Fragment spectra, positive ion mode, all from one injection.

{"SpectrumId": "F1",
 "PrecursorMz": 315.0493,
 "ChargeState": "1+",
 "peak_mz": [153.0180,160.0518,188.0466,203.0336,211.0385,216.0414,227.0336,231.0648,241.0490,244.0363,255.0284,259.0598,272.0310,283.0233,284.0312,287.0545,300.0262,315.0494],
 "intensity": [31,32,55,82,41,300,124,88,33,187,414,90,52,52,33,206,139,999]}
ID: Ion C16H11O7+, likely [M+H]+ of C16H10O7; structure open. Energy setting: 27.5.
Peak assignments: 315.0494 = C16H11O7+ precursor | 300.0262 = C15H8O7+• | 287.0545 = C15H11O6+ (loss of CO) | 272.0310 = C14H8O6+• | 259.0598 = C14H11O5+ (loss of C2O2) | 244.0363 = C13H8O5+• | 241.0490 = C14H9O4+ (loss of C2H2O3) | 231.0648 = C13H11O4+ (loss of C3O3) | 227.0336 = C13H7O4+ (loss of C3H4O3) | 216.0414 = C12H8O4+• | 211.0385 = C13H7O3+ | 203.0336 = C11H7O4+ | 188.0466 = C11H8O3+• | 153.0180 = C7H5O4+

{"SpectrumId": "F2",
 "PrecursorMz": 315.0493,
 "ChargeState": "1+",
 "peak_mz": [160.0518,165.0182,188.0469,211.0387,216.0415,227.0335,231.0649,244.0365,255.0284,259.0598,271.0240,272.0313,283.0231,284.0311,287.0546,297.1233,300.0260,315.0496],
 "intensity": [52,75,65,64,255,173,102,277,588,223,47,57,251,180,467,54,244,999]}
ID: Ion C16H11O7+, likely [M+H]+ of C16H10O7; structure open. Energy setting: 27.5.
Peak assignments: 315.0496 = C16H11O7+ precursor | 300.0260 = C15H8O7+• | 287.0546 = C15H11O6+ (loss of CO) | 284.0311 = C15H8O6+• | 259.0598 = C14H11O5+ (loss of C2O2) | 244.0365 = C13H8O5+• | 231.0649 = C13H11O4+ (loss of C3O3) | 227.0335 = C13H7O4+ (loss of C3H4O3) | 216.0415 = C12H8O4+• | 211.0387 = C13H7O3+ | 188.0469 = C11H8O3+• | 165.0182 = C8H5O4+

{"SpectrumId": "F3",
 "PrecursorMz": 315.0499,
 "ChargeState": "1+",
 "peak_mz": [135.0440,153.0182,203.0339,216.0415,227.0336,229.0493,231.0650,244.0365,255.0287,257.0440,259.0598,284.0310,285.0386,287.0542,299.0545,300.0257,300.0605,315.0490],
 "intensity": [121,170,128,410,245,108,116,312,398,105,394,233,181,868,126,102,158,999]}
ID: The ion is C16H11O7+. Energy setting: 27.5.
Peak assignments: 315.0490 = C16H11O7+ precursor | 300.0257 = C15H8O7+• | 287.0542 = C15H11O6+ (loss of CO) | 285.0386 = C15H9O6+ (loss of CH2O) | 284.0310 = C15H8O6+• | 259.0598 = C14H11O5+ (loss of C2O2) | 257.0440 = C14H9O5+ (loss of C2H2O2) | 244.0365 = C13H8O5+• | 231.0650 = C13H11O4+ (loss of C3O3) | 229.0493 = C13H9O4+ (loss of C3H2O3) | 227.0336 = C13H7O4+ (loss of C3H4O3) | 216.0415 = C12H8O4+• | 203.0339 = C11H7O4+ | 153.0182 = C7H5O4+ | 135.0440 = C8H7O2+

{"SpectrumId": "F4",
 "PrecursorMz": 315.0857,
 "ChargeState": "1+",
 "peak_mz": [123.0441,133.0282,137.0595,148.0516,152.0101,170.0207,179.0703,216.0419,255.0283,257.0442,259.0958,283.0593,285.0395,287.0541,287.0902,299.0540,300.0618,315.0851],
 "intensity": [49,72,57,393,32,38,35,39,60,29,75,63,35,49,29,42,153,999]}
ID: Ion C17H15O6+, likely [M+H]+ of C17H14O6; structure open. Energy setting: 27.5.
Ranked candidates for C17H14O6 [M+H]+: COc1ccc(C=C2Oc3cc(O)cc(O)c3C2=O)c(OC)c1 (0.47) | COc1ccc(OC)c(C=C2Oc3cc(O)cc(O)c3C2=O)c1 (0.04) | COc1ccc(C=C2Oc3c(ccc(O)c3O)C2=O)c(OC)c1 (0.03) | none of these (0.46)
Peak assignments: 315.0851 = C17H15O6+ precursor | 300.0618 = C16H12O6+• | 299.0540 = C16H11O6+ (loss of CH4) | 287.0541 = C15H11O6+ (loss of C2H4) | 285.0395 = C15H9O6+ (loss of C2H6) | 283.0593 = C16H11O5+ (loss of CH4O) | 259.0958 = C15H15O4+ (loss of C2O2) | 257.0442 = C14H9O5+ (loss of C3H6O) | 179.0703 = C10H11O3+ | 148.0516 = C9H8O2+• | 137.0595 = C8H9O2+ | 133.0282 = C8H5O2+ | 123.0441 = C7H7O2+

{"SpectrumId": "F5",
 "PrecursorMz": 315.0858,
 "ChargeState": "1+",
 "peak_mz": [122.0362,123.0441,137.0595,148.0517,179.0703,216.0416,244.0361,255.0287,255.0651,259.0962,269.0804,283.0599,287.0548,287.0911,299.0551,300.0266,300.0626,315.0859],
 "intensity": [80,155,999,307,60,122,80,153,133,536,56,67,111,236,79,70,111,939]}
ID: The ion is C17H15O6+. Energy setting: 27.5.
Peak assignments: 315.0859 = C17H15O6+ precursor | 300.0626 = C16H12O6+• | 299.0551 = C16H11O6+ (loss of CH4) | 287.0911 = C16H15O5+ (loss of CO) | 287.0548 = C15H11O6+ (loss of C2H4) | 283.0599 = C16H11O5+ (loss of CH4O) | 269.0804 = C16H13O4+ (loss of CH2O2) | 259.0962 = C15H15O4+ (loss of C2O2) | 255.0651 = C15H11O4+ (loss of C2H4O2) | 216.0416 = C12H8O4+• | 179.0703 = C10H11O3+ | 148.0517 = C9H8O2+• | 137.0595 = C8H9O2+ | 123.0441 = C7H7O2+

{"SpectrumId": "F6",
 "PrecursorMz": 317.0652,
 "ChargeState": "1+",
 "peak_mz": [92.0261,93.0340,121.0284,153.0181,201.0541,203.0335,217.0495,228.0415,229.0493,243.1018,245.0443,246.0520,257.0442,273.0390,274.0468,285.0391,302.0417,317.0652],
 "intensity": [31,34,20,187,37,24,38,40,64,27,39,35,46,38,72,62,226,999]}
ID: The ion is C16H13O7+. Energy setting: 27.5.
Peak assignments: 317.0652 = C16H13O7+ precursor | 302.0417 = C15H10O7+• | 285.0391 = C15H9O6+ (loss of CH4O) | 274.0468 = C14H10O6+• | 273.0390 = C14H9O6+ (loss of C2H4O) | 257.0442 = C14H9O5+ (loss of C2H4O2) | 246.0520 = C13H10O5+• | 245.0443 = C13H9O5+ (loss of C3H4O2) | 229.0493 = C13H9O4+ (loss of C3H4O3) | 228.0415 = C13H8O4+• | 217.0495 = C12H9O4+ | 203.0335 = C11H7O4+ | 201.0541 = C12H9O3+ | 153.0181 = C7H5O4+ | 121.0284 = C7H5O2+ | 93.0340 = C6H5O+ | 92.0261 = C6H4O+•

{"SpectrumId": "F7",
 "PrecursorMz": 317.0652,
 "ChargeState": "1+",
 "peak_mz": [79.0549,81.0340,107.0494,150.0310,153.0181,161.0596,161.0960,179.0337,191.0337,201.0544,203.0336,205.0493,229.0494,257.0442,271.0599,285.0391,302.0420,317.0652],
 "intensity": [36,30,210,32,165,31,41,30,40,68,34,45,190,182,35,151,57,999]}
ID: The ion is C16H13O7+. Energy setting: 27.5.
Peak assignments: 317.0652 = C16H13O7+ precursor | 302.0420 = C15H10O7+• | 285.0391 = C15H9O6+ (loss of CH4O) | 271.0599 = C15H11O5+ (loss of CH2O2) | 257.0442 = C14H9O5+ (loss of C2H4O2) | 229.0494 = C13H9O4+ (loss of C3H4O3) | 205.0493 = C11H9O4+ | 203.0336 = C11H7O4+ | 201.0544 = C12H9O3+ | 191.0337 = C10H7O4+ | 179.0337 = C9H7O4+ | 161.0596 = C10H9O2+ | 153.0181 = C7H5O4+ | 150.0310 = C8H6O3+• | 107.0494 = C7H7O+ | 81.0340 = C5H5O+ | 79.0549 = C6H7+

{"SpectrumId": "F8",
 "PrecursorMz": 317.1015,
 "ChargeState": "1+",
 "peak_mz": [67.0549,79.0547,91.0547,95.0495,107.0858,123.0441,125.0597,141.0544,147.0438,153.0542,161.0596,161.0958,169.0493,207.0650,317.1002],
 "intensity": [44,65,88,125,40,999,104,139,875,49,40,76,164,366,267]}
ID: Ion C17H17O6+, likely [M+H]+ of C17H16O6; structure open. Energy setting: 27.5.
Ranked candidates for C17H16O6 [M+H]+: COc1cc(OC)c2c(c1O)OC1c3ccc(O)cc3OCC21 (0.08) | COc1c(O)cc2c(c1OC)OC1c3ccc(O)cc3OCC21 (0.04) | none of these (0.88)
Peak assignments: 317.1002 = C17H17O6+ precursor | 207.0650 = C11H11O4+ | 169.0493 = C8H9O4+ | 161.0958 = C11H13O+ | 161.0596 = C10H9O2+ | 153.0542 = C8H9O3+ | 147.0438 = C9H7O2+ | 141.0544 = C7H9O3+ | 125.0597 = C7H9O2+ | 123.0441 = C7H7O2+ | 107.0858 = C8H11+ | 95.0495 = C6H7O+ | 91.0547 = C7H7+ | 79.0547 = C6H7+ | 67.0549 = C5H7+

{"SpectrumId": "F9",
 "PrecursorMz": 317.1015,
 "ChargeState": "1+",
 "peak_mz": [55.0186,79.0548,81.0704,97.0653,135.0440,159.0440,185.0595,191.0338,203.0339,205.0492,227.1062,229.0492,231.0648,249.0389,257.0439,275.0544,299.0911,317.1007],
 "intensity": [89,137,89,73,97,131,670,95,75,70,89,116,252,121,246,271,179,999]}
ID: Ion C17H17O6+, likely [M+H]+ of C17H16O6; structure open. Energy setting: 27.5.
Peak assignments: 317.1007 = C17H17O6+ precursor | 299.0911 = C17H15O5+ (loss of H2O) | 275.0544 = C14H11O6+ (loss of C3H6) | 257.0439 = C14H9O5+ (loss of C3H8O) | 249.0389 = C12H9O6+ (loss of C5H8) | 231.0648 = C13H11O4+ (loss of C4H6O2) | 229.0492 = C13H9O4+ (loss of C4H8O2) | 227.1062 = C15H15O2+ (loss of C2H2O4) | 205.0492 = C11H9O4+ | 203.0339 = C11H7O4+ | 191.0338 = C10H7O4+ | 185.0595 = C12H9O2+ | 159.0440 = C10H7O2+ | 135.0440 = C8H7O2+ | 97.0653 = C6H9O+ | 81.0704 = C6H9+ | 79.0548 = C6H7+ | 55.0186 = C3H3O+

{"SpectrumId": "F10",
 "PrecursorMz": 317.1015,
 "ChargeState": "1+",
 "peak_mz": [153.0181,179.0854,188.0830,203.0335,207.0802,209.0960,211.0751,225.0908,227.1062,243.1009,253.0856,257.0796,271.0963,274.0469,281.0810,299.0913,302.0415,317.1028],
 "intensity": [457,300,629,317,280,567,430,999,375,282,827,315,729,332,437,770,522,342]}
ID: Ion C17H17O6+, likely [M+H]+ of C17H16O6; structure open. Energy setting: 27.5.
Peak assignments: 317.1028 = C17H17O6+ precursor | 299.0913 = C17H15O5+ (loss of H2O) | 281.0810 = C17H13O4+ (loss of 2 H2O) | 274.0469 = C14H10O6+• | 271.0963 = C16H15O4+ (loss of CH2O2) | 253.0856 = C16H13O3+ (loss of CH2O2 + H2O) | 243.1009 = C15H15O3+ (loss of C2H2O3) | 227.1062 = C15H15O2+ (loss of C2H2O4) | 225.0908 = C15H13O2+ (loss of C2H4O4) | 211.0751 = C14H11O2+ | 209.0960 = C15H13O+ | 207.0802 = C15H11O+ | 203.0335 = C11H7O4+ | 188.0830 = C12H12O2+• | 179.0854 = C14H11+ | 153.0181 = C7H5O4+

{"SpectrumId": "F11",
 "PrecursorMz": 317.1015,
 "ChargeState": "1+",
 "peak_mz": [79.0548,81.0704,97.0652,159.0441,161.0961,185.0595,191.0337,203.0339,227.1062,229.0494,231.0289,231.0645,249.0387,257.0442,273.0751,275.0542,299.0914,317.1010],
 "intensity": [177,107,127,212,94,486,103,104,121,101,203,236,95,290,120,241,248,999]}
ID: Ion C17H17O6+, likely [M+H]+ of C17H16O6; structure open. Energy setting: 27.5.
Peak assignments: 317.1010 = C17H17O6+ precursor | 299.0914 = C17H15O5+ (loss of H2O) | 275.0542 = C14H11O6+ (loss of C3H6) | 273.0751 = C15H13O5+ (loss of C2H4O) | 257.0442 = C14H9O5+ (loss of C3H8O) | 249.0387 = C12H9O6+ (loss of C5H8) | 231.0645 = C13H11O4+ (loss of C4H6O2) | 231.0289 = C12H7O5+ (loss of C5H10O) | 229.0494 = C13H9O4+ (loss of C4H8O2) | 227.1062 = C15H15O2+ (loss of C2H2O4) | 203.0339 = C11H7O4+ | 191.0337 = C10H7O4+ | 185.0595 = C12H9O2+ | 161.0961 = C11H13O+ | 159.0441 = C10H7O2+ | 97.0652 = C6H9O+ | 81.0704 = C6H9+ | 79.0548 = C6H7+

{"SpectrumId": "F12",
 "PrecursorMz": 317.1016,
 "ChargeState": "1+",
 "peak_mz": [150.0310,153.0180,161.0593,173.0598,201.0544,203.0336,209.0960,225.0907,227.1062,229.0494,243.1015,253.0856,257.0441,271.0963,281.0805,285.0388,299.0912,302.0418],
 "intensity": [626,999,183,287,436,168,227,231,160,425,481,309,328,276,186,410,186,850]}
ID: Ion C17H17O6+, likely [M+H]+ of C17H16O6; structure open. Energy setting: 27.5.
Peak assignments: 299.0912 = C17H15O5+ (loss of H2O) | 281.0805 = C17H13O4+ (loss of 2 H2O) | 271.0963 = C16H15O4+ (loss of CH2O2) | 257.0441 = C14H9O5+ (loss of C3H8O) | 253.0856 = C16H13O3+ (loss of CH2O2 + H2O) | 243.1015 = C15H15O3+ (loss of C2H2O3) | 229.0494 = C13H9O4+ (loss of C4H8O2) | 227.1062 = C15H15O2+ (loss of C2H2O4) | 225.0907 = C15H13O2+ (loss of C2H4O4) | 209.0960 = C15H13O+ | 203.0336 = C11H7O4+ | 201.0544 = C12H9O3+ | 173.0598 = C11H9O2+ | 161.0593 = C10H9O2+ | 153.0180 = C7H5O4+ | 150.0310 = C8H6O3+•

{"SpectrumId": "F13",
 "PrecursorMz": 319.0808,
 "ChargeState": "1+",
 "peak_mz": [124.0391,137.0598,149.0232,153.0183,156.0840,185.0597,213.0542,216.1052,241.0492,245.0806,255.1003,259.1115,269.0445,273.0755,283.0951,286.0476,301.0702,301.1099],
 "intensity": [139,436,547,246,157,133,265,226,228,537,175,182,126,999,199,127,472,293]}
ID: Ion C16H15O7+, likely [M+H]+ of C16H14O7; structure open. Energy setting: 27.5.
Peak assignments: 301.0702 = C16H13O6+ (loss of H2O) | 286.0476 = C15H10O6+• | 273.0755 = C15H13O5+ (loss of CH2O2) | 269.0445 = C15H9O5+ (loss of CH6O2) | 245.0806 = C14H13O4+ (loss of C2H2O3) | 241.0492 = C14H9O4+ (loss of C2H6O3) | 213.0542 = C13H9O3+ | 185.0597 = C12H9O2+ | 153.0183 = C7H5O4+ | 149.0232 = C8H5O3+ | 137.0598 = C8H9O2+

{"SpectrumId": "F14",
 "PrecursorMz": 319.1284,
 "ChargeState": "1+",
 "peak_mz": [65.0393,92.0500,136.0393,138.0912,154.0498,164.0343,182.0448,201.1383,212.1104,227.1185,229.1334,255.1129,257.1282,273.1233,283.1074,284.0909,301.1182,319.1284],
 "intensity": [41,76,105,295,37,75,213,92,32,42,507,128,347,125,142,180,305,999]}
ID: The ion is C16H19N2O5+. Energy setting: 27.5.
Peak assignments: 319.1284 = C16H19N2O5+ precursor | 301.1182 = C16H17N2O4+ (loss of H2O) | 284.0909 = C16H14NO4+ (loss of H2O + NH3) | 283.1074 = C16H15N2O3+ (loss of 2 H2O) | 273.1233 = C15H17N2O3+ (loss of CH2O2) | 257.1282 = C15H17N2O2+ (loss of CH2O3) | 255.1129 = C15H15N2O2+ (loss of CH2O2 + H2O) | 229.1334 = C14H17N2O+ (loss of C2H2O4) | 227.1185 = C14H15N2O+ (loss of C2H4O4) | 201.1383 = C13H17N2+ | 182.0448 = C8H8NO4+ | 164.0343 = C8H6NO3+ | 154.0498 = C7H8NO3+ | 138.0912 = C8H12NO+ | 136.0393 = C7H6NO2+ | 92.0500 = C6H6N+ | 65.0393 = C5H5+

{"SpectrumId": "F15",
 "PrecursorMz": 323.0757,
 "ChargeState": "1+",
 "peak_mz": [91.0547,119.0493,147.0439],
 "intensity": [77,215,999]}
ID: The ion is C15H15O8+. Energy setting: 27.5.
Ranked candidates for C15H14O8 [M+H]+: O=C(C=Cc1ccc(O)cc1)OC1=C(O)C(C(O)CO)OC1=O (0.08) | O=C(C=Cc1ccc(O)cc1)OC1=C(O)C(=O)OC1C(O)CO (0.05) | none of these (0.87)
Peak assignments: 147.0439 = C9H7O2+ | 119.0493 = C8H7O+ | 91.0547 = C7H7+

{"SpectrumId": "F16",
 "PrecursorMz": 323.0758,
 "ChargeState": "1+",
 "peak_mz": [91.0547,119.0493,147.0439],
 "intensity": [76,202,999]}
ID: The ion is C15H15O8+. Energy setting: 27.5.
Ranked candidates for C15H14O8 [M+H]+: O=C(C=Cc1ccc(O)cc1)OC1=C(O)C(C(O)CO)OC1=O (0.08) | O=C(C=Cc1ccc(O)cc1)OC1=C(O)C(=O)OC1C(O)CO (0.05) | none of these (0.87)
Peak assignments: 147.0439 = C9H7O2+ | 119.0493 = C8H7O+ | 91.0547 = C7H7+

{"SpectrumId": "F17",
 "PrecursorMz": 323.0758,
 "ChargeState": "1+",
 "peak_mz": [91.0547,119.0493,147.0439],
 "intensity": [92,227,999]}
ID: The ion is C15H15O8+. Energy setting: 27.5.
Ranked candidates for C15H14O8 [M+H]+: O=C(C=Cc1ccc(O)cc1)OC1=C(O)C(C(O)CO)OC1=O (0.08) | O=C(C=Cc1ccc(O)cc1)OC1=C(O)C(=O)OC1C(O)CO (0.05) | none of these (0.87)
Peak assignments: 147.0439 = C9H7O2+ | 119.0493 = C8H7O+ | 91.0547 = C7H7+

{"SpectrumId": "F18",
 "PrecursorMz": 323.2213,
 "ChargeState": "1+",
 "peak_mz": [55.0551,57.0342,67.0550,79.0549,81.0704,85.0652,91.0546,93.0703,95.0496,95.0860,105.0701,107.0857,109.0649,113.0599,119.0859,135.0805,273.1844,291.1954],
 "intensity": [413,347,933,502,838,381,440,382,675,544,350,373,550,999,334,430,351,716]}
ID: The ion is C19H31O4+. Energy setting: 27.5.
Peak assignments: 291.1954 = C18H27O3+ (loss of CH4O) | 273.1844 = C18H25O2+ (loss of CH6O2) | 135.0805 = C9H11O+ | 119.0859 = C9H11+ | 113.0599 = C6H9O2+ | 109.0649 = C7H9O+ | 107.0857 = C8H11+ | 105.0701 = C8H9+ | 95.0860 = C7H11+ | 95.0496 = C6H7O+ | 93.0703 = C7H9+ | 91.0546 = C7H7+ | 85.0652 = C5H9O+ | 81.0704 = C6H9+ | 79.0549 = C6H7+ | 67.0550 = C5H7+ | 57.0342 = C3H5O+ | 55.0551 = C4H7+

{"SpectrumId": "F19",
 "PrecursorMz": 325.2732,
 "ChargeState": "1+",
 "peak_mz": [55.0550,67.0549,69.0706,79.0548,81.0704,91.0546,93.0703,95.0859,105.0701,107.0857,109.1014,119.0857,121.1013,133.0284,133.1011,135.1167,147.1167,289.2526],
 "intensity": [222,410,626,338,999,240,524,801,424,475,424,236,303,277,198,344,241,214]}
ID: The ion is C20H37O3+. Energy setting: 27.5.
Peak assignments: 289.2526 = C20H33O+ (loss of 2 H2O) | 147.1167 = C11H15+ | 135.1167 = C10H15+ | 133.1011 = C10H13+ | 121.1013 = C9H13+ | 119.0857 = C9H11+ | 109.1014 = C8H13+ | 107.0857 = C8H11+ | 105.0701 = C8H9+ | 95.0859 = C7H11+ | 93.0703 = C7H9+ | 91.0546 = C7H7+ | 81.0704 = C6H9+ | 79.0548 = C6H7+ | 69.0706 = C5H9+ | 67.0549 = C5H7+ | 55.0550 = C4H7+

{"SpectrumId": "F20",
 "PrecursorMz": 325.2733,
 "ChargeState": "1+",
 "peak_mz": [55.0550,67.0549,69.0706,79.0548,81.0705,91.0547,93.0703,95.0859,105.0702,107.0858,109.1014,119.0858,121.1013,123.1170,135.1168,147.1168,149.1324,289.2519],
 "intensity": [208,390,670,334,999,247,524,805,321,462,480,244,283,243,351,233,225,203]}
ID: The ion is C20H37O3+. Energy setting: 27.5.
Peak assignments: 289.2519 = C20H33O+ (loss of 2 H2O) | 149.1324 = C11H17+ | 147.1168 = C11H15+ | 135.1168 = C10H15+ | 123.1170 = C9H15+ | 121.1013 = C9H13+ | 119.0858 = C9H11+ | 109.1014 = C8H13+ | 107.0858 = C8H11+ | 105.0702 = C8H9+ | 95.0859 = C7H11+ | 93.0703 = C7H9+ | 91.0547 = C7H7+ | 81.0705 = C6H9+ | 79.0548 = C6H7+ | 69.0706 = C5H9+ | 67.0549 = C5H7+ | 55.0550 = C4H7+

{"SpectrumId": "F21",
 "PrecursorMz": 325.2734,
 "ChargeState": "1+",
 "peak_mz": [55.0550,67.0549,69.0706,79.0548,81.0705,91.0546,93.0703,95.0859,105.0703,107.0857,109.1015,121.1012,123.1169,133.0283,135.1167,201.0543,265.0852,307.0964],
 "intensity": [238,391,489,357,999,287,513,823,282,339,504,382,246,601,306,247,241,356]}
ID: The ion is C20H37O3+. Energy setting: 27.5.
Peak assignments: 135.1167 = C10H15+ | 123.1169 = C9H15+ | 121.1012 = C9H13+ | 109.1015 = C8H13+ | 107.0857 = C8H11+ | 105.0703 = C8H9+ | 95.0859 = C7H11+ | 93.0703 = C7H9+ | 91.0546 = C7H7+ | 81.0705 = C6H9+ | 79.0548 = C6H7+ | 69.0706 = C5H9+ | 67.0549 = C5H7+ | 55.0550 = C4H7+

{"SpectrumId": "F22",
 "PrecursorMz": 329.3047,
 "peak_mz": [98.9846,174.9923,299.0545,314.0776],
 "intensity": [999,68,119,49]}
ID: No confident match or formula. Energy setting: 27.5.

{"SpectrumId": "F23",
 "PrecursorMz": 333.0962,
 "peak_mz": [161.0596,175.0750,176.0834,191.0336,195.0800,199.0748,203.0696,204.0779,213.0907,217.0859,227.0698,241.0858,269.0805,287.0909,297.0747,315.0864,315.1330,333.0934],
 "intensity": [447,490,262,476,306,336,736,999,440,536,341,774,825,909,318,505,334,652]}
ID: Unassigned. Energy setting: 27.5.

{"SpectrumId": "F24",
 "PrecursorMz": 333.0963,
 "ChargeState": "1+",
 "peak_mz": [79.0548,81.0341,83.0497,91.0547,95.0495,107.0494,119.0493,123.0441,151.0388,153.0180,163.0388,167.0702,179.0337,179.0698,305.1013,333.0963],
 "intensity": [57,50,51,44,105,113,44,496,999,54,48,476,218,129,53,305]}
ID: Ion C17H17O7+, likely [M+H]+ of C17H16O7; structure open. Class: Isoflavonoids. Energy setting: 27.5.
Peak assignments: 333.0963 = C17H17O7+ precursor | 305.1013 = C16H17O6+ (loss of CO) | 179.0698 = C10H11O3+ | 179.0337 = C9H7O4+ | 167.0702 = C9H11O3+ | 163.0388 = C9H7O3+ | 153.0180 = C7H5O4+ | 151.0388 = C8H7O3+ | 123.0441 = C7H7O2+ | 119.0493 = C8H7O+ | 107.0494 = C7H7O+ | 95.0495 = C6H7O+ | 91.0547 = C7H7+ | 83.0497 = C5H7O+ | 81.0341 = C5H5O+ | 79.0548 = C6H7+

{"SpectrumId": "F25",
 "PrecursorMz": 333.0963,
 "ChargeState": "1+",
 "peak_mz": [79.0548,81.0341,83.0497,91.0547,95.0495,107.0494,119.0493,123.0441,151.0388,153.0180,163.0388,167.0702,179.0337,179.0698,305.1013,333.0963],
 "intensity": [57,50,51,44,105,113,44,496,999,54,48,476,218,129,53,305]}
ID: Ion C17H17O7+, likely [M+H]+ of C17H16O7; structure open. Energy setting: 27.5.
Peak assignments: 333.0963 = C17H17O7+ precursor | 305.1013 = C16H17O6+ (loss of CO) | 179.0698 = C10H11O3+ | 179.0337 = C9H7O4+ | 167.0702 = C9H11O3+ | 163.0388 = C9H7O3+ | 153.0180 = C7H5O4+ | 151.0388 = C8H7O3+ | 123.0441 = C7H7O2+ | 119.0493 = C8H7O+ | 107.0494 = C7H7O+ | 95.0495 = C6H7O+ | 91.0547 = C7H7+ | 83.0497 = C5H7O+ | 81.0341 = C5H5O+ | 79.0548 = C6H7+

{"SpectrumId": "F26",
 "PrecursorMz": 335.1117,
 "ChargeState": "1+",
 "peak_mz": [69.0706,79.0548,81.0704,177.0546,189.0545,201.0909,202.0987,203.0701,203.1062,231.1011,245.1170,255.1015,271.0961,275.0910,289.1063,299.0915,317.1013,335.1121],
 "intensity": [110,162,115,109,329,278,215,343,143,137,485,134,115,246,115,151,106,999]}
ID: The ion is C17H19O7+. Energy setting: 27.5.
Peak assignments: 335.1121 = C17H19O7+ precursor | 317.1013 = C17H17O6+ (loss of H2O) | 299.0915 = C17H15O5+ (loss of 2 H2O) | 289.1063 = C16H17O5+ (loss of CH2O2) | 275.0910 = C15H15O5+ (loss of C2H4O2) | 271.0961 = C16H15O4+ (loss of CH2O2 + H2O) | 255.1015 = C16H15O3+ (loss of CH4O4) | 245.1170 = C15H17O3+ (loss of C2H2O4) | 231.1011 = C14H15O3+ | 203.1062 = C13H15O2+ | 203.0701 = C12H11O3+ | 202.0987 = C13H14O2+• | 201.0909 = C13H13O2+ | 189.0545 = C11H9O3+ | 177.0546 = C10H9O3+ | 81.0704 = C6H9+ | 79.0548 = C6H7+ | 69.0706 = C5H9+

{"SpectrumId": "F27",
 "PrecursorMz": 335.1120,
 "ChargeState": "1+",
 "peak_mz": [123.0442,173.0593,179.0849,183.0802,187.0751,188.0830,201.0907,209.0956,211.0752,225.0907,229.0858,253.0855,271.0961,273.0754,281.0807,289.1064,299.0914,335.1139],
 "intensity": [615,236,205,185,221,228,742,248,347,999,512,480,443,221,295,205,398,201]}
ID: Ion C17H19O7+, likely [M+H]+ of C17H18O7; structure open. Energy setting: 27.5.
Peak assignments: 335.1139 = C17H19O7+ precursor | 299.0914 = C17H15O5+ (loss of 2 H2O) | 289.1064 = C16H17O5+ (loss of CH2O2) | 281.0807 = C17H13O4+ (loss of 3 H2O) | 273.0754 = C15H13O5+ (loss of C2H6O2) | 271.0961 = C16H15O4+ (loss of CH2O2 + H2O) | 253.0855 = C16H13O3+ (loss of CH6O4) | 229.0858 = C14H13O3+ | 225.0907 = C15H13O2+ | 211.0752 = C14H11O2+ | 209.0956 = C15H13O+ | 201.0907 = C13H13O2+ | 188.0830 = C12H12O2+• | 187.0751 = C12H11O2+ | 183.0802 = C13H11O+ | 179.0849 = C14H11+ | 173.0593 = C11H9O2+ | 123.0442 = C7H7O2+

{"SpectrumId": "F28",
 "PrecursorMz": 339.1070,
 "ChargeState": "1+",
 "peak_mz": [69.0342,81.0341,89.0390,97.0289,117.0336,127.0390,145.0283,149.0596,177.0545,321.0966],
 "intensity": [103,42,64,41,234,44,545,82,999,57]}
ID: The ion is C16H19O8+. Class: Cinnamic acids and derivatives. Energy setting: 27.5.
Peak assignments: 321.0966 = C16H17O7+ (loss of H2O) | 177.0545 = C10H9O3+ | 149.0596 = C9H9O2+ | 145.0283 = C9H5O2+ | 127.0390 = C6H7O3+ | 117.0336 = C8H5O+ | 97.0289 = C5H5O2+ | 89.0390 = C7H5+ | 81.0341 = C5H5O+ | 69.0342 = C4H5O+

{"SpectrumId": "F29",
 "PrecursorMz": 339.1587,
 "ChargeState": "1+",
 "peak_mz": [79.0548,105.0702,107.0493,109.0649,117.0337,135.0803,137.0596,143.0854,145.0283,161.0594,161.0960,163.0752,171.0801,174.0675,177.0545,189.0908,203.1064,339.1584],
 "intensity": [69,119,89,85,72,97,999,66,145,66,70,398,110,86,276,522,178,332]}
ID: The ion is C21H23O4+. Energy setting: 27.5.
Peak assignments: 339.1584 = C21H23O4+ precursor | 203.1064 = C13H15O2+ | 189.0908 = C12H13O2+ | 177.0545 = C10H9O3+ | 171.0801 = C12H11O+ | 163.0752 = C10H11O2+ | 161.0960 = C11H13O+ | 161.0594 = C10H9O2+ | 145.0283 = C9H5O2+ | 143.0854 = C11H11+ | 137.0596 = C8H9O2+ | 135.0803 = C9H11O+ | 117.0337 = C8H5O+ | 109.0649 = C7H9O+ | 107.0493 = C7H7O+ | 105.0702 = C8H9+ | 79.0548 = C6H7+
